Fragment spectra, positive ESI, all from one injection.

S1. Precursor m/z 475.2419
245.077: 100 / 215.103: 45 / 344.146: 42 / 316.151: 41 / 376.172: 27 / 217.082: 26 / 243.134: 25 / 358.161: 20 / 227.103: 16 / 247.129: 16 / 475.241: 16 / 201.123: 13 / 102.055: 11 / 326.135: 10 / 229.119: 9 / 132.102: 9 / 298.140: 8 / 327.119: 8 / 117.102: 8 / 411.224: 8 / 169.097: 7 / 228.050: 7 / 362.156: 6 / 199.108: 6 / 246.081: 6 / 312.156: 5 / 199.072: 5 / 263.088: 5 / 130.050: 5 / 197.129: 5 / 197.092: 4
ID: C20H35N4O9+; most likely C20H34N4O9 as [M+H]+. No structure assigned. Likely class: Polypeptides. Confidence 0.99. RT = 1.8 min.
Peak assignments: m/z 102.055 C4H8NO2+; m/z 117.102 C5H13N2O+; m/z 130.050 C5H8NO3+; m/z 132.102 C6H14NO2+; m/z 169.097 C8H13N2O2+; m/z 197.092 C9H13N2O3+; m/z 197.129 C10H17N2O2+; m/z 199.072 C8H11N2O4+; m/z 199.108 C9H15N2O3+; m/z 201.123 C9H17N2O3+; m/z 215.103 C9H15N2O4+; m/z 217.082 C8H13N2O5+; m/z 227.103 C10H15N2O4+; m/z 228.050 C9H10NO6+; m/z 229.119 C10H17N2O4+; m/z 243.134 C11H19N2O4+; m/z 245.077 C9H13N2O6+; m/z 247.129 C10H19N2O5+; m/z 263.088 C9H15N2O7+; m/z 298.140 C13H20N3O5+; m/z 312.156 C14H22N3O5+; m/z 316.151 C13H22N3O6+; m/z 326.135 C14H20N3O6+; m/z 327.119 C14H19N2O7+; m/z 344.146 C14H22N3O7+; m/z 358.161 C15H24N3O7+; m/z 362.156 C14H24N3O8+; m/z 376.172 C15H26N3O8+ (loss of C5H9NO); m/z 411.224 C19H31N4O6+ (loss of CH2O2 + H2O); m/z 475.241 C20H35N4O9+ precursor

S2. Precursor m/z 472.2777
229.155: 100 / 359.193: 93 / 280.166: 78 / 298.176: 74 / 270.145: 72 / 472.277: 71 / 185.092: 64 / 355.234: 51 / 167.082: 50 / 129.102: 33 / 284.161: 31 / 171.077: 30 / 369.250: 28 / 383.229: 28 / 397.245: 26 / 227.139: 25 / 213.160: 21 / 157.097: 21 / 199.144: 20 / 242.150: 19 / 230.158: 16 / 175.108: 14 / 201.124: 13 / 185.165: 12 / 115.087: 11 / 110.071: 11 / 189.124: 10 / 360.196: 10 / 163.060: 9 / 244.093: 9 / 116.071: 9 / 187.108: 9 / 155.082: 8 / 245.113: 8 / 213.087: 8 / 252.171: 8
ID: C21H38N5O7+; most likely C21H37N5O7 as [M+H]+. No structure assigned. Confidence 0.90. RT = 1.9 min.
Peak assignments: m/z 110.071 C5H8N3+; m/z 115.087 C5H11N2O+; m/z 116.071 C5H10NO2+; m/z 129.102 C6H13N2O+; m/z 155.082 C7H11N2O2+; m/z 157.097 C7H13N2O2+; m/z 163.060 C6H11O5+; m/z 167.082 C8H11N2O2+; m/z 171.077 C7H11N2O3+; m/z 175.108 C7H15N2O3+; m/z 185.092 C8H13N2O3+; m/z 185.165 C10H21N2O+; m/z 187.108 C8H15N2O3+; m/z 189.124 C8H17N2O3+; m/z 199.144 C10H19N2O2+; m/z 201.124 C9H17N2O3+; m/z 213.087 C9H13N2O4+; m/z 213.160 C11H21N2O2+; m/z 227.139 C11H19N2O3+; m/z 229.155 C11H21N2O3+; m/z 242.150 C11H20N3O3+; m/z 244.093 C9H14N3O5+; m/z 245.113 C10H17N2O5+; m/z 252.171 C13H22N3O2+; m/z 270.145 C12H20N3O4+; m/z 280.166 C14H22N3O3+; m/z 284.161 C13H22N3O4+; m/z 298.176 C14H24N3O4+; m/z 355.234 C17H31N4O4+; m/z 359.193 C15H27N4O6+; m/z 369.250 C18H33N4O4+; m/z 383.229 C18H31N4O5+ (loss of C3H7NO2); m/z 397.245 C19H33N4O5+ (loss of C2H5NO2); m/z 472.277 C21H38N5O7+ precursor

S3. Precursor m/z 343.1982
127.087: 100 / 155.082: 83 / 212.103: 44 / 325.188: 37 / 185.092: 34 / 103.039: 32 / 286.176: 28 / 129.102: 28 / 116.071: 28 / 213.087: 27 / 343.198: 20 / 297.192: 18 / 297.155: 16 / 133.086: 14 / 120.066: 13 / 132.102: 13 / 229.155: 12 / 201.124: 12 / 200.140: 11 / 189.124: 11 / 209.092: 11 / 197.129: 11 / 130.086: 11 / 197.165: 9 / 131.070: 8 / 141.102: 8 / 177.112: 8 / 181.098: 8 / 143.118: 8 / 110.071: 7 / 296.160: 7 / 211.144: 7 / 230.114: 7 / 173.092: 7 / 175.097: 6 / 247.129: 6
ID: C15H27N4O5+; most likely C15H26N4O5 as [M+H]+. No structure assigned. Confidence 0.98. RT = 1.7 min.
Peak assignments: m/z 103.039 C4H7O3+; m/z 110.071 C5H8N3+; m/z 116.071 C5H10NO2+; m/z 120.066 C4H10NO3+; m/z 127.087 C6H11N2O+; m/z 129.102 C6H13N2O+; m/z 130.086 C6H12NO2+; m/z 131.070 C6H11O3+; m/z 132.102 C6H14NO2+; m/z 133.086 C6H13O3+; m/z 141.102 C7H13N2O+; m/z 143.118 C7H15N2O+; m/z 155.082 C7H11N2O2+; m/z 173.092 C7H13N2O3+; m/z 175.097 C8H15O4+; m/z 177.112 C8H17O4+; m/z 181.098 C9H13N2O2+; m/z 185.092 C8H13N2O3+; m/z 189.124 C8H17N2O3+; m/z 197.129 C10H17N2O2+; m/z 197.165 C11H21N2O+; m/z 200.140 C9H18N3O2+; m/z 201.124 C9H17N2O3+; m/z 209.092 C10H13N2O3+; m/z 211.144 C11H19N2O2+; m/z 212.103 C9H14N3O3+; m/z 213.087 C9H13N2O4+; m/z 229.155 C11H21N2O3+; m/z 230.114 C9H16N3O4+; m/z 247.129 C10H19N2O5+ (loss of C5H8N2); m/z 286.176 C13H24N3O4+ (loss of C2H3NO); m/z 296.160 C14H22N3O4+ (loss of CH5NO); m/z 297.192 C14H25N4O3+ (loss of CH2O2); m/z 325.188 C15H25N4O4+ (loss of H2O); m/z 343.198 C15H27N4O5+ precursor

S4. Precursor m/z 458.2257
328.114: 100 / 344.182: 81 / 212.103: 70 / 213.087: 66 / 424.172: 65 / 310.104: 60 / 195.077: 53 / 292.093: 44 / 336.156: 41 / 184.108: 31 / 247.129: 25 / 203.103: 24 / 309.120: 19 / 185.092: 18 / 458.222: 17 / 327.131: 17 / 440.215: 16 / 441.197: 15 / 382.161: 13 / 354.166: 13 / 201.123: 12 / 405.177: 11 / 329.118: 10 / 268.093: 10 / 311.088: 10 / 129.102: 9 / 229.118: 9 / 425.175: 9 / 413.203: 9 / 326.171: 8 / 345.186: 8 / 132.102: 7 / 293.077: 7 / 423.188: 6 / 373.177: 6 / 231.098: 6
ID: C19H32N5O8+; most likely C19H31N5O8 as [M+H]+. No structure assigned. Confidence 0.98. RT = 1.7 min.
Peak assignments: m/z 129.102 C6H13N2O+; m/z 132.102 C6H14NO2+; m/z 184.108 C8H14N3O2+; m/z 185.092 C8H13N2O3+; m/z 195.077 C9H11N2O3+; m/z 201.123 C9H17N2O3+; m/z 203.103 C8H15N2O4+; m/z 212.103 C9H14N3O3+; m/z 213.087 C9H13N2O4+; m/z 229.118 C10H17N2O4+; m/z 231.098 C9H15N2O5+; m/z 247.129 C10H19N2O5+; m/z 268.093 C11H14N3O5+; m/z 309.120 C13H17N4O5+; m/z 310.104 C13H16N3O6+; m/z 311.088 C13H15N2O7+; m/z 326.171 C15H24N3O5+; m/z 328.114 C13H18N3O7+; m/z 336.156 C16H22N3O5+; m/z 344.182 C15H26N3O6+; m/z 354.166 C16H24N3O6+; m/z 382.161 C17H24N3O7+ (loss of C2H8N2O); m/z 405.177 C19H25N4O6+ (loss of 2 H2O + NH3); m/z 413.203 C18H29N4O7+ (loss of CH3NO); m/z 423.188 C19H27N4O7+ (loss of H2O + NH3); m/z 440.215 C19H30N5O7+ (loss of H2O); m/z 458.222 C19H32N5O8+ precursor

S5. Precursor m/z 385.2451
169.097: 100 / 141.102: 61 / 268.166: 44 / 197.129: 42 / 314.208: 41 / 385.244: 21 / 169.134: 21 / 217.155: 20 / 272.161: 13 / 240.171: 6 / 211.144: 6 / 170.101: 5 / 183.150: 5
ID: C18H33N4O5+; most likely C18H32N4O5 as [M+H]+. No structure assigned. Likely class: Polypeptides. Confidence 1.00. RT = 1.7 min.
Structure candidates for C18H32N4O5 [M+H]+, most likely first: CC(N)C(=O)N1CCCC1C(=O)NC(C(=O)NC(C(=O)O)C(C)C)C(C)C (in silico), p=16%; none of these, p=84%
Peak assignments: m/z 141.102 C7H13N2O+; m/z 169.097 C8H13N2O2+; m/z 169.134 C9H17N2O+; m/z 183.150 C10H19N2O+; m/z 197.129 C10H17N2O2+; m/z 211.144 C11H19N2O2+; m/z 217.155 C10H21N2O3+; m/z 240.171 C12H22N3O2+; m/z 268.166 C13H22N3O3+; m/z 272.161 C12H22N3O4+; m/z 314.208 C15H28N3O4+ (loss of C3H5NO); m/z 385.244 C18H33N4O5+ precursor

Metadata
Organism: Pseudomonas sp. GM24
Instrument: Q Exactive
This injection: medium: R2A; material: culture supernatant; strain: Pseudomonas sp. GM24; extract: methanol-water (1:1); method: C18 reverse phase, positive mode, Q Exactive
Dataset: Populus trees 153 microbial isolates
MassIVE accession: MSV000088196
